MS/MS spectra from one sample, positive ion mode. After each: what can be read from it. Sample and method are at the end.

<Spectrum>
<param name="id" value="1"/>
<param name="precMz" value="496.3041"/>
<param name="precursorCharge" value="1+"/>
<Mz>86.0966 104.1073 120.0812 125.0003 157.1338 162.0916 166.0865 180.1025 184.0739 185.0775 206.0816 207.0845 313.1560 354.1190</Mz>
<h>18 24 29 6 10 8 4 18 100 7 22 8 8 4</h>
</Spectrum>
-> Ion C23H47NO8P+, likely [M+H]+ of C23H46NO8P; structure open. Likely class: Glycerophospholipids. It comes off at 198 s.
Peaks:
206.0816 = C11H12NO3+
184.0739 = C5H15NO4P+
180.1025 = C10H14NO2+
162.0916 = C10H12NO+
125.0003 = C2H6O4P+
120.0812 = C8H10N+
104.1073 = C5H14NO+
86.0966 = C5H12N+

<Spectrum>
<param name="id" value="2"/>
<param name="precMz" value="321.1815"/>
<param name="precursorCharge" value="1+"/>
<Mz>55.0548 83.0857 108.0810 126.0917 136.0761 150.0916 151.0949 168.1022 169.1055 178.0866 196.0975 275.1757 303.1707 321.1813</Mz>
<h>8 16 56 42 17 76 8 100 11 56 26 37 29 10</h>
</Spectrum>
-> Composition C17H25N2O4+; not identified further. It comes off at 198 s.
Peaks:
321.1813 = C17H25N2O4+ (precursor)
303.1707 = C17H23N2O3+ (H2O lost)
275.1757 = C16H23N2O2+ (CH2O2 lost)
196.0975 = C10H14NO3+
178.0866 = C10H12NO2+
168.1022 = C9H14NO2+
150.0916 = C9H12NO+
136.0761 = C8H10NO+
126.0917 = C7H12NO+
108.0810 = C7H10N+
83.0857 = C6H11+
55.0548 = C4H7+

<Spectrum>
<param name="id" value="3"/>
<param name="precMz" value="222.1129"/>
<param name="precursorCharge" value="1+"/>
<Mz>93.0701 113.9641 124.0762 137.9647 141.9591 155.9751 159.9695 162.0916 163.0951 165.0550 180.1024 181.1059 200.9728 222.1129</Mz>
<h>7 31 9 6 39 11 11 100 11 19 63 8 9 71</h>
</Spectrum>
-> Composition C12H16NO3+; not identified further. It comes off at 200 s.
Peaks:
222.1129 = C12H16NO3+ (precursor)
180.1024 = C10H14NO2+ (C2H2O lost)
165.0550 = C9H9O3+ (C3H7N lost)
162.0916 = C10H12NO+ (C2H4O2 lost)
124.0762 = C7H10NO+ (C5H6O2 lost)
93.0701 = C7H9+

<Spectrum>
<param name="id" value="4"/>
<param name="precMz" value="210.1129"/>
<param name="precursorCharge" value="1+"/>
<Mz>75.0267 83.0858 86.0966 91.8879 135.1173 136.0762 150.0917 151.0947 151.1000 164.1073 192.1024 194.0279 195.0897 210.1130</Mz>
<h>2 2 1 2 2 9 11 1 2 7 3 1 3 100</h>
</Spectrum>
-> Composition C11H16NO3+; not identified further. It comes off at 201 s.
Peaks:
210.1130 = C11H16NO3+ (precursor)
195.0897 = C10H13NO3+•
192.1024 = C11H14NO2+ (H2O lost)
164.1073 = C10H14NO+ (CH2O2 lost)
151.1000 = C9H13NO+•
150.0917 = C9H12NO+ (C2H4O2 lost)
136.0762 = C8H10NO+ (C3H6O2 lost)
135.1173 = C10H15+ (CHNO3 lost)
86.0966 = C5H12N+
83.0858 = C6H11+

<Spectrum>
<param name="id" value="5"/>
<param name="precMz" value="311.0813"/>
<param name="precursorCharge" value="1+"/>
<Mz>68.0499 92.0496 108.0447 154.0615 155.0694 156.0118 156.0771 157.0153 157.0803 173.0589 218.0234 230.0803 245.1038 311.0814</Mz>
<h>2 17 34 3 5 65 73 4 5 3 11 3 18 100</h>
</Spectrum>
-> Level 2: Sulfadimethoxine | C12H14N4O4S | [M+H]+ | COc1cc(NS(=O)(=O)c2ccc(N)cc2)nc(OC)n1 The isomer Sulfadoxine (COc1ncnc(NS(=O)(=O)c2ccc(N)cc2)c1OC) fits about as well. Class: Benzene and substituted derivatives. It comes off at 203 s.
Peaks:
311.0814 = C12H15N4O4S+ (precursor)
245.1038 = C12H13N4O2+ (H2O2S lost)
218.0234 = C6H8N3O4S+ (C6H7N lost)
156.0771 = C6H10N3O2+
156.0118 = C6H6NO2S+
154.0615 = C6H8N3O2+
108.0447 = C6H6NO+
92.0496 = C6H6N+

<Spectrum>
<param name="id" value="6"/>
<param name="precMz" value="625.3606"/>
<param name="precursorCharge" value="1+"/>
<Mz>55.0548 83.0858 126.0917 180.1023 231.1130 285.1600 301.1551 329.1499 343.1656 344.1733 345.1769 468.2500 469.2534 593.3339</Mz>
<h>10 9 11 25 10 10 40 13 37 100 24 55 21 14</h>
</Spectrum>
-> Ion C34H49N4O7+, likely [M+H]+ of C34H48N4O7; structure open. Likely class: Tetrapyrroles and derivatives. It comes off at 204 s.
Peaks:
593.3339 = C33H45N4O6+ (CH4O lost)
468.2500 = C26H34N3O5+
344.1733 = C19H24N2O4+•
343.1656 = C19H23N2O4+
329.1499 = C18H21N2O4+
301.1551 = C17H21N2O3+
285.1600 = C17H21N2O2+
231.1130 = C13H15N2O2+
180.1023 = C10H14NO2+
126.0917 = C7H12NO+
83.0858 = C6H11+
55.0548 = C4H7+

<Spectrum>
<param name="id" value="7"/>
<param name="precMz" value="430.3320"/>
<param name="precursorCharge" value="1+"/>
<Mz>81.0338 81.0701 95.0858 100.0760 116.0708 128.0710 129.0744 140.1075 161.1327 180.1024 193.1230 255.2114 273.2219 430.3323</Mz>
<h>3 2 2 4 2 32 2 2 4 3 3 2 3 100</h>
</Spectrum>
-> Composition C27H44NO3+; not identified further. It comes off at 207 s.
Peaks:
430.3323 = C27H44NO3+ (precursor)
273.2219 = C19H29O+
255.2114 = C19H27+
193.1230 = C12H17O2+
180.1024 = C10H14NO2+
161.1327 = C12H17+
140.1075 = C8H14NO+
128.0710 = C6H10NO2+
116.0708 = C5H10NO2+
100.0760 = C5H10NO+
95.0858 = C7H11+
81.0701 = C6H9+
81.0338 = C5H5O+

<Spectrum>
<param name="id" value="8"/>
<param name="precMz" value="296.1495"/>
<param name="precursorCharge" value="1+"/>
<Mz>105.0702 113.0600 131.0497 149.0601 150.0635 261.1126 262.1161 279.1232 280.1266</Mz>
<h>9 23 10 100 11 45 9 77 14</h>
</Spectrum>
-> Ion C15H22NO5+, likely [M+NH4]+ of C15H18O5; structure open. It comes off at 207 s.
Candidates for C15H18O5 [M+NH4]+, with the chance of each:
CC(CC(=O)CC(C)c1ccc(C(=O)O)cc1)C(=O)O (in silico): 0.12
none of these: 0.88
Peaks:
279.1232 = C15H19O5+ (NH3 lost)
261.1126 = C15H17O4+ (H2O + NH3 lost)
149.0601 = C9H9O2+
131.0497 = C9H7O+
113.0600 = C6H9O2+
105.0702 = C8H9+

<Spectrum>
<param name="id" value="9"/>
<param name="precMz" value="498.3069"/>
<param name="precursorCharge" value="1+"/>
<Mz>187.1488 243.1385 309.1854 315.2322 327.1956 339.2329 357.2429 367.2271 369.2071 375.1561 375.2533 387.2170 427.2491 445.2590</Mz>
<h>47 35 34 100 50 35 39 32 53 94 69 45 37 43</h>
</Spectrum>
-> Composition C26H44NO8+; not identified further. It comes off at 209 s.
Peaks:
445.2590 = C26H37O6+ (2 H2O + NH3 lost)
427.2491 = C26H35O5+ (H9NO3 lost)
387.2170 = C23H31O5+
375.2533 = C23H35O4+
369.2071 = C23H29O4+
367.2271 = C24H31O3+
357.2429 = C23H33O3+
339.2329 = C23H31O2+
315.2322 = C21H31O2+
243.1385 = C16H19O2+
187.1488 = C14H19+

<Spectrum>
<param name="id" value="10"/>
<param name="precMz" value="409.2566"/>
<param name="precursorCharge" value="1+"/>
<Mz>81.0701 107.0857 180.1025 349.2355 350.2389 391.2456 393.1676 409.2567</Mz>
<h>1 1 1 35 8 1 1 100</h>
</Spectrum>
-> Ion C21H38NaO6+, likely [M+Na]+ of C21H38O6; structure open. Likely class: Fatty Acyls. It comes off at 209 s.
Candidates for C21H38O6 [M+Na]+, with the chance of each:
CCCCCC1OC(C(CCCCCCCC(=O)OC)OC(C)=O)CC1O: 0.11
8-acetyloxy-2,2,14,14-tetramethylpentadecanedioic acid, CC(=O)OC(CCCCCC(C)(C)C(=O)O)CCCCCC(C)(C)C(=O)O: 0.06
none of these: 0.83
Peaks:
409.2567 = C21H38NaO6+ (precursor)
349.2355 = C19H34NaO4+ (C2H4O2 lost)

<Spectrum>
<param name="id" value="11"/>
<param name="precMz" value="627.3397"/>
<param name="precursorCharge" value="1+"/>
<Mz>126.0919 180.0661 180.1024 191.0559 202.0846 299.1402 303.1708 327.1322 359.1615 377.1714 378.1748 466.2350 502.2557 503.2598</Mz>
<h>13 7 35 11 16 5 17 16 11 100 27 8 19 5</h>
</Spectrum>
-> Ion C33H47N4O8+, likely [M+H]+ of C33H46N4O8; structure open. Likely class: Tetrapyrroles and derivatives. It comes off at 214 s.
Peaks:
502.2557 = C26H36N3O7+
466.2350 = C26H32N3O5+
377.1714 = C19H25N2O6+
359.1615 = C19H23N2O5+
327.1322 = C15H21NO7+•
303.1708 = C17H23N2O3+
299.1402 = C17H19N2O3+
180.1024 = C10H14NO2+
180.0661 = C9H10NO3+
126.0919 = C7H12NO+

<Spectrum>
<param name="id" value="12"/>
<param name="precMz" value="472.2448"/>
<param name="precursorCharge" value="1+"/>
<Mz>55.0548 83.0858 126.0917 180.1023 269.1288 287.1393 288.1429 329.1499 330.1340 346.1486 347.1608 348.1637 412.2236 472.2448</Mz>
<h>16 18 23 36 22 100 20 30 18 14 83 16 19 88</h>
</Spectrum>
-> Ion C25H34N3O6+, likely [M+H]+ of C25H33N3O6; structure open. Likely class: Tetrapyrroles and derivatives. It comes off at 215 s.
Peaks:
472.2448 = C25H34N3O6+ (precursor)
412.2236 = C23H30N3O4+ (C2H4O2 lost)
347.1608 = C18H23N2O5+
330.1340 = C18H20NO5+
329.1499 = C18H21N2O4+
287.1393 = C16H19N2O3+
269.1288 = C16H17N2O2+
180.1023 = C10H14NO2+
126.0917 = C7H12NO+
83.0858 = C6H11+
55.0548 = C4H7+

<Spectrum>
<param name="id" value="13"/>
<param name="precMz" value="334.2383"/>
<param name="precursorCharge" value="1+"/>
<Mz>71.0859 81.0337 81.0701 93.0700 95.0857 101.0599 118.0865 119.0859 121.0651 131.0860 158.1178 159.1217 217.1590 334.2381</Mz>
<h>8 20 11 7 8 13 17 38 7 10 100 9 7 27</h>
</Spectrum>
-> Composition C20H32NO3+; not identified further. It comes off at 215 s.
Peaks:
334.2381 = C20H32NO3+ (precursor)
217.1590 = C15H21O+
158.1178 = C8H16NO2+
131.0860 = C10H11+
121.0651 = C8H9O+
119.0859 = C9H11+
118.0865 = C5H12NO2+
101.0599 = C5H9O2+
95.0857 = C7H11+
93.0700 = C7H9+
81.0701 = C6H9+
81.0337 = C5H5O+
71.0859 = C5H11+

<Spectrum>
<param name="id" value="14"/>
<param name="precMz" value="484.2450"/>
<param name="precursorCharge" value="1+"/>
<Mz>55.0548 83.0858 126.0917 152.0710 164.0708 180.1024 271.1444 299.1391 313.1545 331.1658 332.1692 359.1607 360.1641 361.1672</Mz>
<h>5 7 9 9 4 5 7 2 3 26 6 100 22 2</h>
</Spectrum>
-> Composition C26H34N3O6+; not identified further. Likely class: Tetrapyrroles and derivatives. It comes off at 216 s.
Peaks:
359.1607 = C19H23N2O5+
331.1658 = C18H23N2O4+
271.1444 = C16H19N2O2+
180.1024 = C10H14NO2+
152.0710 = C8H10NO2+
126.0917 = C7H12NO+
83.0858 = C6H11+
55.0548 = C4H7+

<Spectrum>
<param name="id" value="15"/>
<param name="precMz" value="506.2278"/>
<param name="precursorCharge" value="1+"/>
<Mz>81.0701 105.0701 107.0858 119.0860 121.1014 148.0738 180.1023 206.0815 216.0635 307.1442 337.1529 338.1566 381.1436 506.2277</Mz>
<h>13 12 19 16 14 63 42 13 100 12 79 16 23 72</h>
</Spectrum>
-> Composition C26H33N3NaO6+; not identified further. Likely class: Tetrapyrroles and derivatives. Another ion of the same compound would help confirm this. It comes off at 216 s.
Peaks:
506.2277 = C26H33N3NaO6+ (precursor)
381.1436 = C19H22N2NaO5+
337.1529 = C18H22N2NaO3+
307.1442 = C19H19N2O2+
216.0635 = C10H11NNaO3+
206.0815 = C11H12NO3+
180.1023 = C10H14NO2+
148.0738 = C7H11NNaO+
121.1014 = C9H13+
119.0860 = C9H11+
107.0858 = C8H11+
105.0701 = C8H9+
81.0701 = C6H9+

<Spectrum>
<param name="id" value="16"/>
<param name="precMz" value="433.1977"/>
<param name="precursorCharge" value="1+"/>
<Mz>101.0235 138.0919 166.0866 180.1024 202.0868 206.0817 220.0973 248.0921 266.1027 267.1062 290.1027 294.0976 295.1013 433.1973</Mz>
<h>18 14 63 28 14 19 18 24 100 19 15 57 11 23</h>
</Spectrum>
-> Composition C22H29N2O7+; not identified further. It comes off at 217 s.
Peaks:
433.1973 = C22H29N2O7+ (precursor)
294.0976 = C14H16NO6+
290.1027 = C15H16NO5+
266.1027 = C13H16NO5+
248.0921 = C13H14NO4+
220.0973 = C12H14NO3+
206.0817 = C11H12NO3+
202.0868 = C12H12NO2+
180.1024 = C10H14NO2+
166.0866 = C9H12NO2+
138.0919 = C8H12NO+
101.0235 = C4H5O3+

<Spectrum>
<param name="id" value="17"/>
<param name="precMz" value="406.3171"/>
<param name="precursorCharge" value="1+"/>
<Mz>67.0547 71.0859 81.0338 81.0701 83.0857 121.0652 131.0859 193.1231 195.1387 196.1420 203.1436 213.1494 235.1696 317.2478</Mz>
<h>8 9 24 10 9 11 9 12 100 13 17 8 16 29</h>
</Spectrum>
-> Ion C21H44NO6+, likely [M+NH4]+ of C21H40O6; structure open. It comes off at 217 s.
Peaks:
317.2478 = C21H33O2+ (H11NO4 lost)
213.1494 = C12H21O3+
203.1436 = C14H19O+
195.1387 = C12H19O2+
193.1231 = C12H17O2+
131.0859 = C10H11+
121.0652 = C8H9O+
83.0857 = C6H11+
81.0701 = C6H9+
81.0338 = C5H5O+
71.0859 = C5H11+
67.0547 = C5H7+

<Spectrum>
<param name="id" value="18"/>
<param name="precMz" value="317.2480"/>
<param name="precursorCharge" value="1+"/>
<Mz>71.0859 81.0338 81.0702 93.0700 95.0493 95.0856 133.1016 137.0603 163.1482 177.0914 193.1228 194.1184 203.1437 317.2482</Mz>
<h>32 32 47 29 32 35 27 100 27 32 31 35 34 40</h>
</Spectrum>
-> Composition C21H33O2+; not identified further. It comes off at 217 s.
Peaks:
317.2482 = C21H33O2+ (precursor)
203.1437 = C14H19O+
193.1228 = C12H17O2+
177.0914 = C11H13O2+
163.1482 = C12H19+
137.0603 = C8H9O2+
133.1016 = C10H13+
95.0856 = C7H11+
95.0493 = C6H7O+
93.0700 = C7H9+
81.0702 = C6H9+
81.0338 = C5H5O+
71.0859 = C5H11+

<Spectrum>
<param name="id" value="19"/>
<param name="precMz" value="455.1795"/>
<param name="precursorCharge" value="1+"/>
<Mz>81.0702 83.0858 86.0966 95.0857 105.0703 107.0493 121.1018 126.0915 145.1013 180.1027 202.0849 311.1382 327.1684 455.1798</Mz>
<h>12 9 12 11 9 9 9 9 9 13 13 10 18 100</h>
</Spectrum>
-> Composition C22H28N2NaO7+; not identified further. Another ion of the same compound would help confirm this. It comes off at 218 s.
Peaks:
455.1798 = C22H28N2NaO7+ (precursor)
327.1684 = C17H24N2NaO3+
311.1382 = C16H20N2NaO3+
202.0849 = C10H13NNaO2+
180.1027 = C10H14NO2+
145.1013 = C11H13+
126.0915 = C7H12NO+
121.1018 = C9H13+
107.0493 = C7H7O+
105.0703 = C8H9+
95.0857 = C7H11+
86.0966 = C5H12N+
83.0858 = C6H11+
81.0702 = C6H9+

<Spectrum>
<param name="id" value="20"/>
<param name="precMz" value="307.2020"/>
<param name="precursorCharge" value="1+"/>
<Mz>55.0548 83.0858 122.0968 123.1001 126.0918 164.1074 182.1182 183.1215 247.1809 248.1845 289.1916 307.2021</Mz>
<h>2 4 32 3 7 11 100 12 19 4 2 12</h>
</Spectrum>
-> Tentative composition C17H27N2O3+. It comes off at 219 s.
Peaks:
307.2021 = C17H27N2O3+ (precursor)
247.1809 = C15H23N2O+ (C2H4O2 lost)
182.1182 = C10H16NO2+
164.1074 = C10H14NO+
126.0918 = C7H12NO+
122.0968 = C8H12N+

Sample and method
Instrument: maXis II
Run details: run type: standard
Study: Foodomics - Workshop Dataset
Tags: Foodomics
